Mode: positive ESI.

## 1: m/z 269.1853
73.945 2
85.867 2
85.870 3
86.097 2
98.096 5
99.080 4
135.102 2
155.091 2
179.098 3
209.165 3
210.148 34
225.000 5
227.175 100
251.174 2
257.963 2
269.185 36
C14H25N2O3+; most likely C14H24N2O3 as [M+H]+. No structure assigned. Retention 8.3 min.
Annotated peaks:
  98.096: C6H12N+
  99.080: C6H11O+
  210.148: C12H20NO2+
  227.175: C12H23N2O2+
  269.185: C14H25N2O3+ (precursor)

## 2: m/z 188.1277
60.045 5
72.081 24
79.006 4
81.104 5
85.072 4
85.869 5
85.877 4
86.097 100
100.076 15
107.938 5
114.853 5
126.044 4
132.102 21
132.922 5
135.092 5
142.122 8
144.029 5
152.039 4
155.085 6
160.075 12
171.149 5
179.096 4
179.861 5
C9H18NO3+; most likely C9H17NO3 as [M+H]+. No structure assigned. Likely class: Carboxylic acids and derivatives. Retention 8.3 min.
Annotated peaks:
  60.045: C2H6NO+
  72.081: C4H10N+
  86.097: C5H12N+
  100.076: C5H10NO+
  132.102: C6H14NO2+
  142.122: C8H16NO+

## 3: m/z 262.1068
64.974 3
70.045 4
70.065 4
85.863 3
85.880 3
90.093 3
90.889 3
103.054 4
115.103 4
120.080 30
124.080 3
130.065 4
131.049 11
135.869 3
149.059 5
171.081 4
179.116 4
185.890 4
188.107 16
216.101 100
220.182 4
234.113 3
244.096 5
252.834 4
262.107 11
C14H16NO4+; most likely C14H15NO4 as [M+H]+. No structure assigned. Likely class: Carboxylic acids and derivatives. Retention 8.1 min.
Annotated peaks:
  70.065: C4H8N+
  120.080: C8H10N+
  131.049: C9H7O+
  149.059: C9H9O2+
  188.107: C12H14NO+
  216.101: C13H14NO2+
  244.096: C14H14NO3+
  262.107: C14H16NO4+ (precursor)

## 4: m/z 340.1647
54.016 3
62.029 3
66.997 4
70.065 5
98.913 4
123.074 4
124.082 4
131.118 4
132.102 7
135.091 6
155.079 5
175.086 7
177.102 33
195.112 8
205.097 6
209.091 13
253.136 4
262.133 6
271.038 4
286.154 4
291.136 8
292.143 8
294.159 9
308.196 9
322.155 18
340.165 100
Ion formula C19H22N3O3+; adduct and structure open. Retention 8.0 min.
Annotated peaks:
  70.065: C4H8N+
  131.118: C6H15N2O+
  132.102: C6H14NO2+
  135.091: C8H11N2+
  175.086: C10H11N2O+
  177.102: C10H13N2O+
  195.112: C10H15N2O2+
  205.097: C11H13N2O2+
  209.091: C10H13N2O3+
  262.133: C17H16N3+
  286.154: C16H20N3O2+
  291.136: C18H17N3O+•
  292.143: C18H18N3O+
  294.159: C18H20N3O+
  322.155: C19H20N3O2+
  340.165: C19H22N3O3+ (precursor)

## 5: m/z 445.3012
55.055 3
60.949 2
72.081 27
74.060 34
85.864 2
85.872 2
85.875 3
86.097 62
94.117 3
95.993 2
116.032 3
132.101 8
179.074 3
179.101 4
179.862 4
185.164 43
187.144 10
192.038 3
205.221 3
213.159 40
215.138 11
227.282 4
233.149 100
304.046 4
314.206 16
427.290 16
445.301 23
C21H41N4O6+; most likely C21H40N4O6 as [M+H]+. No structure assigned. Retention 8.3 min.
Annotated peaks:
  72.081: C4H10N+
  74.060: C3H8NO+
  86.097: C5H12N+
  132.101: C6H14NO2+
  185.164: C10H21N2O+
  187.144: C9H19N2O2+
  213.159: C11H21N2O2+
  215.138: C10H19N2O3+
  233.149: C10H21N2O4+
  314.206: C15H28N3O4+
  427.290: C21H39N4O5+
  445.301: C21H41N4O6+ (precursor)

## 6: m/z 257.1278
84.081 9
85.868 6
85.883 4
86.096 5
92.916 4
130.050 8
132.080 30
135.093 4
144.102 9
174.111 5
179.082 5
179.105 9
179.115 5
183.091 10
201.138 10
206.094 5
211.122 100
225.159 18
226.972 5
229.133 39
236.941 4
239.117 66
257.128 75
Ion formula C15H17N2O2+; adduct and structure open. Retention 8.0 min.
Annotated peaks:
  84.081: C5H10N+
  86.096: C5H12N+
  132.080: C9H10N+
  179.082: C9H11N2O2+
  183.091: C12H11N2+
  201.138: C13H17N2+
  211.122: C14H15N2+
  229.133: C14H17N2O+
  239.117: C15H15N2O+
  257.128: C15H17N2O2+ (precursor)

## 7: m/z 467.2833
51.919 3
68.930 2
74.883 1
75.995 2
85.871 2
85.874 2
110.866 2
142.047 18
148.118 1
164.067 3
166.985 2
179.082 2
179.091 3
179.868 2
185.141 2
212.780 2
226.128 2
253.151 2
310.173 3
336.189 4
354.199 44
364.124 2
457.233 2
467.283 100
C21H40N4NaO6+; most likely C21H40N4O6 as [M+Na]+. No structure assigned. Another ion of the same compound would help confirm this. Retention 8.3 min.
Annotated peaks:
  142.047: C4H9NNaO3+
  164.067: C7H11NNaO2+
  226.128: C8H20NO6+
  253.151: C11H22N2NaO3+
  310.173: C13H25N3NaO4+
  336.189: C15H27N3NaO4+
  354.199: C15H29N3NaO5+
  467.283: C21H40N4NaO6+ (precursor)

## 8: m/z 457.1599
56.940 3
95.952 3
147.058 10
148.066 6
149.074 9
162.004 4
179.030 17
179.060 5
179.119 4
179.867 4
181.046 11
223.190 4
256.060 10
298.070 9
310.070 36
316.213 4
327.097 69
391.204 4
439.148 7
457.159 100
Unassigned. Retention 8.1 min.

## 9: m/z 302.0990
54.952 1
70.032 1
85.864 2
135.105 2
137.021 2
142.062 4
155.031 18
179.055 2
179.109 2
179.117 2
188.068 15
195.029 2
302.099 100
C14H17NNaO5+; most likely C14H17NO5 as [M+Na]+. No structure assigned. Likely class: Carboxylic acids and derivatives. Retention 8.1 min.
Possible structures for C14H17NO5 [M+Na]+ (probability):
  17% 5-[[(1S)-1-carboxy-2-phenylethyl]amino]-5-oxopentanoic acid, O=C(O)CCCC(=O)NC(Cc1ccccc1)C(=O)O
  83% other
Annotated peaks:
  137.021: C5H6NaO3+
  142.062: C8H9NNa+
  155.031: C5H8NaO4+
  188.068: C9H11NNaO2+
  195.029: C9H7O5+
  302.099: C14H17NNaO5+ (precursor)

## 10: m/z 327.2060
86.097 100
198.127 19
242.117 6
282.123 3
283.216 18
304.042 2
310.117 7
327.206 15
C20H27N2O2+; most likely C20H26N2O2 as [M+H]+. No structure assigned. Retention 8.0 min.
Possible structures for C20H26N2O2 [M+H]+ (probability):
  24% 2-(diethylamino)-N-[2-(2-phenylethoxy)phenyl]acetamide, CCN(CC)CC(=O)Nc1ccccc1OCCc1ccccc1
  6% 2-(diethylamino)-N-[4-(2-phenylethoxy)phenyl]acetamide, CCN(CC)CC(=O)Nc1ccc(OCCc2ccccc2)cc1
  4% 2-(diethylamino)-N-[3-(2-phenylethoxy)phenyl]acetamide, CCN(CC)CC(=O)Nc1cccc(OCCc2ccccc2)c1
  3% Cc1nc(Cc2ccccc2)c2c(c1OCCNC(C)C)COC2 (in silico)
  63% other
Annotated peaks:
  86.097: C5H12N+
  198.127: C14H16N+
  242.117: C15H16NO2+
  283.216: C19H27N2+
  327.206: C20H27N2O2+ (precursor)

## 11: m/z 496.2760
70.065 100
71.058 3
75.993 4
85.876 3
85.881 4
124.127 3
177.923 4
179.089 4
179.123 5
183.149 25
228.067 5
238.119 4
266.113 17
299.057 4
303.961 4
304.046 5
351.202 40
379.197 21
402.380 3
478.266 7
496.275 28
C23H38N5O7+; most likely C23H37N5O7 as [M+H]+. No structure assigned. Likely class: Polypeptides. Retention 7.9 min.
Possible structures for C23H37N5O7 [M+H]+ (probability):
  8% CCC(C)C(NC(=O)C1CCCN1C(=O)CNC(=O)C1CCC(=O)N1)C(=O)NC(C(=O)O)C(C)C (in silico)
  6% CC(C)CC(NC(=O)C1CCCN1C(=O)CNC(=O)C1CCC(=O)N1)C(=O)NC(C(=O)O)C(C)C (in silico)
  86% other
Annotated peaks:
  70.065: C4H8N+
  183.149: C10H19N2O+
  238.119: C11H16N3O3+
  266.113: C12H16N3O4+
  351.202: C17H27N4O4+
  379.197: C18H27N4O5+
  478.266: C23H36N5O6+
  496.275: C23H38N5O7+ (precursor)

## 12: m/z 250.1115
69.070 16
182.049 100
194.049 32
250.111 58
Ion formula C11H16N5S+; adduct and structure open. Retention 8.0 min.
Annotated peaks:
  69.070: C5H9+
  182.049: C6H8N5S+
  194.049: C7H8N5S+
  250.111: C11H16N5S+ (precursor)

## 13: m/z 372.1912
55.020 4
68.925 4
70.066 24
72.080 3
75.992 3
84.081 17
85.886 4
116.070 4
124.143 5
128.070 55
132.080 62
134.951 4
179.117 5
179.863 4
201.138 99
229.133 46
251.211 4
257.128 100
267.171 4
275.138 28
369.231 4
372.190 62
C20H26N3O4+; most likely C20H25N3O4 as [M+H]+. No structure assigned. Likely class: Carboxylic acids and derivatives. Retention 8.0 min.
Annotated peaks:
  70.066: C4H8N+
  84.081: C5H10N+
  116.070: C5H10NO2+
  128.070: C6H10NO2+
  132.080: C9H10N+
  179.117: C10H15N2O+
  201.138: C13H17N2+
  229.133: C14H17N2O+
  257.128: C15H17N2O2+
  275.138: C15H19N2O3+
  372.190: C20H26N3O4+ (precursor)

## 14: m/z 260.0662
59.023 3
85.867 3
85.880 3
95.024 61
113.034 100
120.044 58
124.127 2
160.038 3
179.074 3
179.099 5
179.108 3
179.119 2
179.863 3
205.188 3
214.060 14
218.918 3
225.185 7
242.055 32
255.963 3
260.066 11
C12H10N3O4+; most likely C12H9N3O4 as [M+H]+. No structure assigned. Likely class: Benzene and substituted derivatives. Retention 8.2 min.
Annotated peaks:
  95.024: C4H3N2O+
  113.034: C4H5N2O2+
  120.044: C7H6NO+
  214.060: C11H8N3O2+
  242.055: C12H8N3O3+
  260.066: C12H10N3O4+ (precursor)

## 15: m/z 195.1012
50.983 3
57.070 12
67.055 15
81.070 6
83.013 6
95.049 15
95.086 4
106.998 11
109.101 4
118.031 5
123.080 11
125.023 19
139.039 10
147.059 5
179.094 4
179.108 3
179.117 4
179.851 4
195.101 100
Ion formula C11H15O3+; adduct and structure open. Retention 8.3 min.
Annotated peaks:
  57.070: C4H9+
  67.055: C5H7+
  81.070: C6H9+
  83.013: C4H3O2+
  95.049: C6H7O+
  95.086: C7H11+
  109.101: C8H13+
  123.080: C8H11O+
  125.023: C6H5O3+
  139.039: C7H7O3+
  195.101: C11H15O3+ (precursor)

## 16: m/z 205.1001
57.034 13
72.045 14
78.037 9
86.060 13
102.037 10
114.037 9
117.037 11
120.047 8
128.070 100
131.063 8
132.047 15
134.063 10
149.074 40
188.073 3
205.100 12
Ion formula C8H17N2O2S+; adduct and structure open. Likely class: Carboxylic acids and derivatives. Retention 8.0 min.
Annotated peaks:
  57.034: C3H5O+
  72.045: C3H6NO+
  78.037: C2H8NS+
  86.060: C4H8NO+
  102.037: C4H8NS+
  114.037: C5H8NS+
  117.037: C5H9OS+
  120.047: C4H10NOS+
  128.070: C6H10NO2+
  131.063: C5H11N2S+
  132.047: C5H10NOS+
  134.063: C5H12NOS+
  149.074: C5H13N2OS+
  205.100: C8H17N2O2S+ (precursor)

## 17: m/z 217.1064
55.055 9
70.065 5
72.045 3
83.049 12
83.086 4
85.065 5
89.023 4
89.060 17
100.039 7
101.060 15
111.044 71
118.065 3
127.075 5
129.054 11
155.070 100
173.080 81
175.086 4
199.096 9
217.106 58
Ion formula C10H17O5+; adduct and structure open. Retention 8.0 min.
Annotated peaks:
  55.055: C4H7+
  83.049: C5H7O+
  85.065: C5H9O+
  89.060: C4H9O2+
  101.060: C5H9O2+
  111.044: C6H7O2+
  127.075: C7H11O2+
  129.054: C6H9O3+
  155.070: C8H11O3+
  173.080: C8H13O4+
  199.096: C10H15O4+
  217.106: C10H17O5+ (precursor)

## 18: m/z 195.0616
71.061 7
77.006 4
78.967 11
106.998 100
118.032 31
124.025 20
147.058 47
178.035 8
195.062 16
Ion formula C6H15N2OS2+; adduct and structure open. Retention 8.2 min.
Annotated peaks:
  71.061: C3H7N2+
  77.006: C2H5OS+
  78.967: CH3S2+
  106.998: C3H7S2+
  118.032: C4H8NOS+
  124.025: C3H10NS2+
  147.058: C5H11N2OS+
  178.035: C6H12NOS2+
  195.062: C6H15N2OS2+ (precursor)

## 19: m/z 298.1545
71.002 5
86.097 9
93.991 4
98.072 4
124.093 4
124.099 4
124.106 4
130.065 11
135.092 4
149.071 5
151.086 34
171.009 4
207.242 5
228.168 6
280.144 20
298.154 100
C17H20N3O2+; most likely C17H19N3O2 as [M+H]+. No structure assigned. Retention 7.9 min.
Annotated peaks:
  86.097: C5H12N+
  93.991: C4NO2+
  130.065: C9H8N+
  135.092: C8H11N2+
  149.071: C8H9N2O+
  151.086: C8H11N2O+
  280.144: C17H18N3O+
  298.154: C17H20N3O2+ (precursor)

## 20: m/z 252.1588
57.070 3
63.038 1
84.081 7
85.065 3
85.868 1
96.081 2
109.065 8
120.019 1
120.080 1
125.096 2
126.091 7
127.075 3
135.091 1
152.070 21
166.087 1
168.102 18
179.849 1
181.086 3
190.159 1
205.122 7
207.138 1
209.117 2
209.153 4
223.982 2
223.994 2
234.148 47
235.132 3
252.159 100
C14H22NO3+; most likely C14H21NO3 as [M+H]+. No structure assigned. Retention 8.3 min.
Annotated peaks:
  57.070: C4H9+
  84.081: C5H10N+
  85.065: C5H9O+
  96.081: C6H10N+
  109.065: C7H9O+
  125.096: C8H13O+
  126.091: C7H12NO+
  127.075: C7H11O2+
  152.070: C8H10NO2+
  168.102: C9H14NO2+
  181.086: C10H13O3+
  205.122: C13H17O2+
  209.153: C13H21O2+
  234.148: C14H20NO2+
  235.132: C14H19O3+
  252.159: C14H22NO3+ (precursor)

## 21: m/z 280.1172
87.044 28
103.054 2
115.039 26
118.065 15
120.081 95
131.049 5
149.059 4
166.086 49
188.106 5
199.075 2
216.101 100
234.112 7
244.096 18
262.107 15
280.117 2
C14H18NO5+; most likely C14H17NO5 as [M+H]+. No structure assigned. Likely class: Carboxylic acids and derivatives. Retention 8.1 min.
Possible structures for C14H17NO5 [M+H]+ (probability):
  14% 5-[[(1S)-1-carboxy-2-phenylethyl]amino]-5-oxopentanoic acid, O=C(O)CCCC(=O)NC(Cc1ccccc1)C(=O)O
  4% CC(CC(=O)NC(Cc1ccccc1)C(=O)O)C(=O)O (in silico)
  4% CC(CC(=O)O)C(=O)NC(Cc1ccccc1)C(=O)O (in silico)
  78% other
Annotated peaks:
  87.044: C4H7O2+
  115.039: C5H7O3+
  118.065: C8H8N+
  120.081: C8H10N+
  131.049: C9H7O+
  166.086: C9H12NO2+
  188.106: C12H14NO+
  216.101: C13H14NO2+
  234.112: C13H16NO3+
  244.096: C14H14NO3+
  262.107: C14H16NO4+
  280.117: C14H18NO5+ (precursor)

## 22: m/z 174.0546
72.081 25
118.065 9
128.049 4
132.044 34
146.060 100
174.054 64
Ion formula C10H8NO2+; adduct and structure open. Retention 8.2 min.
Annotated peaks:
  118.065: C8H8N+
  132.044: C8H6NO+
  146.060: C9H8NO+
  174.054: C10H8NO2+ (precursor)

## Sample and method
Method: positive ionization, MS/MS, C18 HPLC-HRMS
Run type: pooled QC
Data set: Comparative metabolomics with Metaboseek reveals functions of peroxisomal alpha-oxidation in C. elegans
Keywords: metabolomics, C. elegans, alpha-oxidation, beta-oxidation, peroxisome, comparative
Repository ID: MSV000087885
